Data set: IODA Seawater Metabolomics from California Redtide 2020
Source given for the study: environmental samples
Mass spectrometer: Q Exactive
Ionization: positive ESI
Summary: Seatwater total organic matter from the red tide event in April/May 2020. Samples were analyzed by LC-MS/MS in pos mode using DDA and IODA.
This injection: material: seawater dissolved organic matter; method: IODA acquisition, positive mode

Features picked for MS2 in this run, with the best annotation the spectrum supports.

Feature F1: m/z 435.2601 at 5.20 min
{86.0970, 100} <C5H12N+> | {120.0811, 42} <C8H10N+> | {129.1024, 21} <C6H13N2O+> | {279.1703, 20} <C15H23N2O3+> | {157.0973, 12} <C7H13N2O2+> | {166.0862, 11} <C9H12NO2+> | {143.1179, 10} <C7H15N2O+> | {270.1811, 8} <C13H24N3O3+> | {171.1129, 6} <C8H15N2O2+> | {225.1595, 5} <C12H21N2O2+>
Call: Likely formula C22H34N4O5 ([M+H]+, ion C22H35N4O5+). (p = 0.96).
Possible structures for C22H34N4O5 [M+H]+ (probability): 0.14 CC(C)CC(NC(=O)CNC(=O)C(N)C(C)C)C(=O)NC(Cc1ccccc1)C(=O)O (in silico); 0.86 something else

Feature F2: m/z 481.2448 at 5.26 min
{120.0811, 100} <C8H10N+> | {169.0972, 74} <C8H13N2O2+> | {141.1023, 63} <C7H13N2O+> | {86.0970, 27} <C5H12N+> | {313.1546, 27} <C18H21N2O3+> | {191.1182, 15} <C11H15N2O+> | {316.1656, 15} <C17H22N3O3+> | {104.0532, 14} | {166.0862, 12} <C9H12NO2+> | {219.1130, 8} <C12H15N2O2+>
Call: Likely formula C26H32N4O5 ([M+H]+, ion C26H33N4O5+). Likely class: Polypeptides. (p = 0.99).
Possible structures for C26H32N4O5 [M+H]+ (probability): 0.22 CC(NC(=O)C1CCCN1)C(=O)NC(Cc1ccccc1)C(=O)NC(Cc1ccccc1)C(=O)O (in silico); 0.78 something else

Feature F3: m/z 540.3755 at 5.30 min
{197.1285, 100} <C10H17N2O2+> | {169.1336, 81} <C9H17N2O+> | {86.0970, 37} <C5H12N+> | {296.1967, 34} <C15H26N3O3+> | {540.3755, 24} <C27H50N5O6+ (precursor)> | {310.2123, 22} <C16H28N3O3+> | {409.2809, 16} <C21H37N4O4+> | {185.1649, 14} <C10H21N2O+> | {245.1859, 12} <C12H25N2O3+> | {381.2859, 12} <C20H37N4O3+>
Call: Likely formula C27H49N5O6 ([M+H]+, ion C27H50N5O6+). (p = 0.99)

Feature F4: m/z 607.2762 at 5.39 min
{607.2770, 100} <C32H39N4O8+ (precursor)> | {86.0970, 58} <C5H12N+> | {424.2229, 48} <C24H30N3O4+> | {589.2659, 39} <C32H37N4O7+ (loss of H2O)> | {468.2124, 29} <C25H30N3O6+> | {120.0810, 24} <C8H10N+> | {84.0814, 16} <C5H10N+> | {129.1025, 13} <C6H13N2O+> | {396.2287, 11} <C23H30N3O3+> | {422.2062, 10} <C21H30N2O7+•>
Call: Likely formula C32H38N4O8 ([M+H]+, ion C32H39N4O8+). (p = 0.97)

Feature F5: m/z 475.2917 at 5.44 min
{120.0810, 100} <C8H10N+> | {217.1337, 92} <C13H17N2O+> | {169.1335, 56} <C9H17N2O+> | {245.1291, 55} <C14H17N2O2+> | {376.2230, 53} <C20H30N3O4+ (loss of C5H9NO)> | {197.1285, 47} <C10H17N2O2+> | {475.2944, 45} <C25H39N4O5+ (precursor)> | {279.1702, 41} <C15H23N2O3+> | {86.0970, 37} <C5H12N+> | {344.1971, 14} <C19H26N3O3+>
Call: Likely formula C25H38N4O5 ([M+H]+, ion C25H39N4O5+). (p = 0.99)

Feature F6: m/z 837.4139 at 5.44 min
{120.0810, 100} <C8H10N+> | {169.0972, 87} <C8H13N2O2+> | {86.0970, 54} <C5H12N+> | {211.1442, 48} <C11H19N2O2+> | {141.1023, 42} <C7H13N2O+> | {316.1652, 39} <C17H22N3O3+> | {183.1492, 37} <C10H19N2O+> | {282.1812, 26} <C14H24N3O3+> | {837.4128, 25} <C41H57N8O11+ (precursor)> | {267.1490, 25} <C17H19N2O+>
Call: Likely formula C41H56N8O11 ([M+H]+, ion C41H57N8O11+). (p = 0.94)

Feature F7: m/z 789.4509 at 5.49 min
{86.0970, 100} <C5H12N+> | {120.0810, 83} <C8H10N+> | {167.0815, 50} <C8H11N2O2+> | {185.0921, 48} <C8H13N2O3+> | {280.1653, 42} <C14H22N3O3+> | {298.1761, 38} <C14H24N3O4+> | {472.2767, 31} <C21H38N5O7+> | {143.1178, 28} <C7H15N2O+> | {171.1127, 20} <C8H15N2O2+> | {157.0971, 19} <C7H13N2O2+>
Call: Likely formula C38H60N8O10 ([M+H]+, ion C38H61N8O10+). Likely class: Polypeptides. (p = 0.91)

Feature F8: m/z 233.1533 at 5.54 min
{151.0754, 100} <C9H11O2+ (loss of C6H10)> | {233.1532, 87} <C15H21O2+ (precursor)> | {218.0066, 53} | {119.0858, 52} <C9H11+> | {123.0807, 46} <C8H11O+> | {107.0859, 43} <C8H11+> | {201.0039, 32} | {97.0653, 25} <C6H9O+> | {105.0703, 24} <C8H9+> | {199.9960, 20}
Call: Ion formula C15H21O2+; adduct and structure open. (p = 1.00)

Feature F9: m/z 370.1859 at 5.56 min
{335.1481, 100} <C18H23O6+ (loss of H2O + NH3)> | {317.1382, 67} <C18H21O5+ (loss of 2 H2O + NH3)> | {353.1594, 63} <C18H25O7+ (loss of NH3)> | {103.0758, 57} <C5H11O2+> | {289.1432, 52} <C17H21O4+ (loss of CH7NO3)> | {307.1538, 35} <C17H23O5+ (loss of CH5NO2)> | {86.0969, 32} | {117.0913, 31} <C6H13O2+> | {271.1331, 28} <C17H19O3+ (loss of CH9NO4)> | {243.1381, 24} <C16H19O2+>
Call: Ion formula C18H28NO7+; adduct and structure open. (p = 1.00)

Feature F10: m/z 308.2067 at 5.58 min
{167.1067, 100} <C10H15O2+> | {149.0961, 77} <C10H13O+> | {107.0859, 62} <C8H11+> | {139.1118, 39} <C9H15O+> | {241.1434, 35} <C13H21O4+ (loss of CH9NO2)> | {121.1014, 33} | {159.0653, 22} <C7H11O4+> | {113.0600, 17} <C6H9O2+> | {93.0704, 14} <C7H9+> | {129.0548, 13} <C6H9O3+>
Call: Likely formula C14H26O6 ([M+NH4]+, ion C14H30NO6+). (p = 0.97)

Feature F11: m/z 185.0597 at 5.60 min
{157.0648, 100} <C11H9O+ (loss of CO)> | {185.0596, 78} <C12H9O2+ (precursor)> | {129.0700, 58} <C10H9+ (loss of C2O2)> | {143.0492, 51} <C10H7O+ (loss of C2H2O)> | {111.0808, 20} | {107.0859, 18} | {115.0545, 18} <C9H7+ (loss of C3H2O2)> | {121.1014, 17} | {125.0963, 16} | {97.0653, 16}
Call: Ion formula C12H9O2+; adduct and structure open. (p = 1.00)

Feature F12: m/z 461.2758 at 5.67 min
{169.0972, 100} <C8H13N2O2+> | {86.0970, 95} <C5H12N+> | {141.1022, 79} <C7H13N2O+> | {180.1019, 77} <C10H14NO2+> | {348.1918, 69} <C18H26N3O4+> | {183.1493, 67} <C10H19N2O+> | {211.1442, 64} <C11H19N2O2+> | {461.2763, 54} <C24H37N4O5+ (precursor)> | {251.1394, 44} <C13H19N2O3+> | {120.0810, 41} <C8H10N+>
Call: Likely formula C24H36N4O5 ([M+H]+, ion C24H37N4O5+). (p = 0.91).
Possible structures for C24H36N4O5 [M+H]+ (probability): 0.10 COC(=O)C(Cc1ccccc1)NC(=O)C(C)NC(=O)C1CCCN1C(=O)C(N)CC(C)C (in silico); 0.05 CCC(C)C(N)C(=O)N1CCCC1C(=O)NC(C)C(=O)NC(Cc1ccccc1)C(=O)OC (in silico); 0.85 something else

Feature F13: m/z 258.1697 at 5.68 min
{241.1432, 100} <C13H21O4+ (loss of NH3)> | {195.1379, 95} <C12H19O2+ (loss of CH5NO2)> | {177.1273, 47} <C12H17O+ (loss of CH7NO3)> | {205.1222, 45} <C13H17O2+ (loss of 2 H2O + NH3)> | {223.1327, 39} <C13H19O3+ (loss of H2O + NH3)> | {135.1168, 17} <C10H15+> | {133.1012, 10} | {159.1167, 10} <C12H15+ (loss of CH9NO4)> | {127.0755, 9} | {187.1117, 9} <C13H15O+ (loss of H9NO3)>
Call: Level 3: related to the [M+NH4]+ ion of 3-[4-methyl-1-(2-methylpropanoyl)-3-oxocyclohexyl]butanoic acid, CC(C)C(=O)C1(C(C)CC(=O)O)CCC(C)C(=O)C1, with -C2H4 (-28.0313 Da). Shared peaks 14, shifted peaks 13. That gives C13H20O4 ([M+NH4]+). The link is tentative.

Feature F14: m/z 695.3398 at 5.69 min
{120.0810, 100} <C8H10N+> | {286.1761, 71} <C13H24N3O4+> | {86.0970, 62} <C5H12N+> | {183.1493, 49} <C10H19N2O+> | {211.1440, 33} <C11H19N2O2+> | {267.1490, 18} <C17H19N2O+> | {189.1233, 13} <C8H17N2O3+> | {401.2023, 13} <C17H29N4O7+> | {185.0922, 12} <C8H13N2O3+> | {213.0870, 12} <C9H13N2O4+>
Call: Likely formula C35H46N6O9 ([M+H]+, ion C35H47N6O9+). Likely class: Polypeptides. (p = 1.00).
Possible structures for C35H46N6O9 [M+H]+ (probability): 0.09 CC(C)CC(NC(=O)C1CCCN1C(=O)C(CC(=O)O)NC(=O)C(Cc1ccccc1)NC(=O)C(N)Cc1ccccc1)C(=O)NCC(=O)O (in silico); 0.03 CCC(C)C(NC(=O)C1CCCN1C(=O)C(CC(=O)O)NC(=O)C(Cc1ccccc1)NC(=O)C(N)Cc1ccccc1)C(=O)NCC(=O)O (in silico); 0.88 something else

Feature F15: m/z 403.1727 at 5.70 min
{403.1738, 100} <C20H28NaO7+ (precursor)> | {345.1309, 49} <C17H22NaO6+ (loss of C3H6O)> | {85.0640, 10} <C5H9O+> | {86.0956, 4} | {167.1065, 3} <C10H15O2+> | {385.1646, 3} | {302.1113, 2} | {105.0687, 2} | {109.0636, 2} | {121.0999, 2}
Call: Likely formula C20H28O7 ([M+Na]+, ion C20H28NaO7+). Another ion of the same compound would help confirm this. (p = 0.90)

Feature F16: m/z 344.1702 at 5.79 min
{225.1120, 100} <C12H17O4+> | {207.1015, 55} <C12H15O3+> | {165.0910, 25} <C10H13O2+> | {129.0184, 14} <C5H5O4+> | {267.1225, 14} <C14H19O5+ (loss of C2H7NO2)> | {249.1121, 14} <C14H17O4+ (loss of C2H9NO3)> | {125.0963, 13} <C8H13O+> | {189.0909, 13} <C12H13O2+> | {158.1175, 12} <C8H16NO2+> | {231.1016, 11} <C14H15O3+>
Call: Ion formula C16H26NO7+; adduct and structure open. (p = 1.00)

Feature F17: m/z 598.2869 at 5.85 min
{86.0970, 100} <C5H12N+> | {120.0810, 66} <C8H10N+> | {263.1027, 27} <C13H15N2O4+> | {235.1079, 15} <C12H15N2O3+> | {376.1869, 13} <C19H26N3O5+> | {104.1074, 12} <C5H14NO+> | {217.0976, 11} <C12H13N2O2+> | {223.1084, 11} <C11H15N2O3+> | {233.1652, 9} <C14H21N2O+> | {229.1546, 8} <C11H21N2O3+>
Call: Likely formula C30H39N5O8 ([M+H]+, ion C30H40N5O8+). (p = 0.99)

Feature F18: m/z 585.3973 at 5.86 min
{86.0970, 100} <C5H12N+> | {341.2184, 50} <C16H29N4O4+> | {200.1394, 50} <C9H18N3O2+> | {199.1805, 46} <C11H23N2O+> | {228.1342, 34} <C10H18N3O3+> | {227.1754, 27} <C12H23N2O2+> | {183.1130, 12} <C9H15N2O2+> | {454.3030, 8} <C22H40N5O5+> | {426.3077, 8} <C21H40N5O4+> | {87.0558, 7} <C3H7N2O+>
Call: Likely formula C28H52N6O7 ([M+H]+, ion C28H53N6O7+). (p = 0.99)

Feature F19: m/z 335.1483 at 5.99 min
{335.1472, 100} <C18H23O6+ (precursor)> | {317.1384, 40} <C18H21O5+ (loss of H2O)> | {289.1434, 27} <C17H21O4+ (loss of CH2O2)> | {285.1230, 21} | {275.1284, 18} <C16H19O4+ (loss of C2H4O2)> | {317.1755, 16} | {271.1335, 16} <C17H19O3+ (loss of CH2O2 + H2O)> | {243.1380, 15} <C16H19O2+ (loss of C2H4O4)> | {105.0702, 13} <C8H9+> | {95.0860, 12} <C7H11+>
Call: Ion formula C18H23O6+; adduct and structure open. (p = 0.99)

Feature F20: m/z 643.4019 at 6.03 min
{86.0970, 100} <C5H12N+> | {157.1335, 78} <C8H17N2O+> | {185.1285, 58} <C9H17N2O2+> | {201.1234, 34} <C9H17N2O3+> | {229.1183, 24} <C10H17N2O4+> | {399.2240, 22} <C18H31N4O6+> | {300.1554, 20} <C13H22N3O5+> | {328.1862, 16} <C15H26N3O5+> | {413.2382, 14} | {215.1029, 13} <C9H15N2O4+>
Call: Likely formula C30H54N6O9 ([M+H]+, ion C30H55N6O9+). Likely class: Carboxylic acids and derivatives. (p = 0.99)

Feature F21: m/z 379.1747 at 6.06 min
{179.0338, 100} <C9H7O4+> | {379.1734, 96} <C20H27O7+ (precursor)> | {259.0962, 57} <C15H15O4+> | {333.1692, 41} <C19H25O5+ (loss of CH2O2)> | {315.1585, 26} <C19H23O4+ (loss of CH2O2 + H2O)> | {343.1539, 25} <C20H23O5+ (loss of 2 H2O)> | {361.1643, 23} <C20H25O6+ (loss of H2O)> | {101.0602, 20} <C5H9O2+> | {187.1116, 17} <C13H15O+> | {129.0549, 17} <C6H9O3+>
Call: Level 4: C20H26O7 | [M+H]+.

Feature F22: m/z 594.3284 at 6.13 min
{120.0810, 100} <C8H10N+> | {169.0972, 95} <C8H13N2O2+> | {211.1440, 68} <C11H19N2O2+> | {141.1022, 56} <C7H13N2O+> | {183.1492, 52} <C10H19N2O+> | {86.0970, 48} <C5H12N+> | {594.3297, 47} <C32H44N5O6+ (precursor)> | {282.1812, 42} <C14H24N3O3+> | {316.1650, 35} <C17H22N3O3+> | {313.1545, 34} <C18H21N2O3+>
Call: Likely formula C32H43N5O6 ([M+H]+, ion C32H44N5O6+). Likely class: Polypeptides. (p = 0.99)

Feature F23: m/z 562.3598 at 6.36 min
{86.0970, 100} <C5H12N+> | {284.1967, 53} <C14H26N3O3+> | {199.1805, 50} <C11H23N2O+> | {143.1179, 45} <C7H15N2O+> | {227.1753, 40} <C12H23N2O2+> | {369.2858, 28} <C19H37N4O3+> | {171.1127, 16} <C8H15N2O2+> | {120.0810, 16} <C8H10N+> | {166.0863, 16} <C9H12NO2+> | {397.2803, 9} <C20H37N4O4+>
Call: Likely formula C29H47N5O6 ([M+H]+, ion C29H48N5O6+). (p = 1.00).
Possible structures for C29H47N5O6 [M+H]+ (probability): 0.08 CC(C)CC(N)C(=O)NC(CC(C)C)C(=O)NCC(=O)NC(CC(C)C)C(=O)NC(Cc1ccccc1)C(=O)O (in silico); 0.03 CCC(C)C(N)C(=O)NC(CC(C)C)C(=O)NCC(=O)NC(CC(C)C)C(=O)NC(Cc1ccccc1)C(=O)O (in silico); 0.89 something else

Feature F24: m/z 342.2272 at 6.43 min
{131.0857, 100} <C10H11+> | {91.0548, 74} <C7H7+> | {129.0700, 73} <C10H9+> | {117.0702, 71} <C9H9+> | {119.0858, 65} <C9H11+> | {145.1013, 60} | {105.0703, 56} <C8H9+> | {171.1169, 55} <C13H15+> | {155.0855, 52} <C12H11+> | {143.0856, 50} <C11H11+>
Call: Likely formula C18H28O5 ([M+NH4]+, ion C18H32NO5+). (p = 0.98)

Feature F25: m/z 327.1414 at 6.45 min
{327.1408, 100} <C14H24NaO7+ (precursor)> | {227.0888, 37} <C9H16NaO5+> | {209.0785, 15} <C9H14NaO4+> | {223.0940, 13} <C10H16NaO4+> | {241.1043, 12} <C10H18NaO5+ (loss of C4H6O2)> | {135.0804, 10} <C9H11O+> | {123.0807, 5} <C8H11O+> | {109.0652, 5} <C7H9O+> | {97.0653, 4} <C6H9O+> | {107.0858, 4} <C8H11+>
Call: Likely formula C14H24O7 ([M+Na]+, ion C14H24NaO7+). (p = 0.97)

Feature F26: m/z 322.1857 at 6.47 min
{101.0601, 100} <C5H9O2+> | {83.0497, 51} <C5H7O+> | {87.0446, 17} <C4H7O2+> | {187.0965, 10} <C9H15O4+> | {169.0860, 9} <C9H13O3+> | {105.0550, 7} <C4H9O3+> | {205.1070, 6} <C9H17O5+> | {201.1120, 5} <C10H17O4+> | {119.0705, 5} <C5H11O3+> | {183.1017, 3}
Call: Likely formula C14H24O7 ([M+NH4]+, ion C14H28NO7+). (p = 0.99)

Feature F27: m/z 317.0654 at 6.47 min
{317.0655, 100} <C16H13O7+ (precursor)> | {302.0419, 70} <C15H10O7+•> | {105.0703, 3} | {299.1289, 3} | {133.1014, 3} | {119.0859, 2} | {299.1651, 2} | {81.0705, 2} | {95.0495, 2} | {91.0547, 2}
Call: Ion formula C16H13O7+; adduct and structure open. (p = 1.00)

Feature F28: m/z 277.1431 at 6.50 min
{277.1431, 100} <C16H21O4+ (precursor)> | {151.0754, 34} <C9H11O2+> | {259.1332, 29} <C16H19O3+ (loss of H2O)> | {217.1221, 22} <C14H17O2+ (loss of C2H4O2)> | {203.1432, 19} <C14H19O+ (loss of C2H2O3)> | {145.1013, 18} | {231.1375, 18} <C15H19O2+ (loss of CH2O2)> | {107.0859, 18} <C8H11+> | {125.0963, 14} | {157.1012, 14} <C12H13+>
Call: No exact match. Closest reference: artemisinin, CC1CCC2C(C)C(=O)OC3OC4(C)CCC1C32OO4 ([M+H-H2O]+ 265.1434), shifted by +12.0000 (+C). (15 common, 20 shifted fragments) That gives C16H21O4+. Treat the relationship as a lead only.

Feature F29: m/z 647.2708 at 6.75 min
{647.2698, 100} <C34H39N4O9+ (precursor)> | {508.2080, 58} <C27H30N3O7+> | {464.2178, 26} <C26H30N3O5+> | {629.2614, 19} <C34H37N4O8+ (loss of H2O)> | {215.1275, 17} <C11H19O4+> | {390.1812, 15} <C23H24N3O3+> | {216.1311, 12} | {436.2232, 11} <C25H30N3O4+> | {86.0970, 9} <C5H12N+> | {104.1075, 5} <C5H14NO+>
Call: Likely formula C34H38N4O9 ([M+H]+, ion C34H39N4O9+). Likely class: Tetrapyrroles and derivatives. (p = 0.95)

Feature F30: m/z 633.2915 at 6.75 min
{633.2923, 100} <C34H41N4O8+ (precursor)> | {450.2389, 61} <C26H32N3O4+> | {494.2295, 29} <C27H32N3O6+> | {615.2818, 18} <C34H39N4O7+ (loss of H2O)> | {86.0970, 8} <C5H12N+> | {420.1931, 6} <C24H26N3O4+> | {432.2299, 6} | {348.1707, 6} <C21H22N3O2+> | {120.0811, 5} <C8H10N+> | {331.1648, 3} <C18H23N2O4+>
Call: Likely formula C34H40N4O8 ([M+H]+, ion C34H41N4O8+). (p = 0.96)
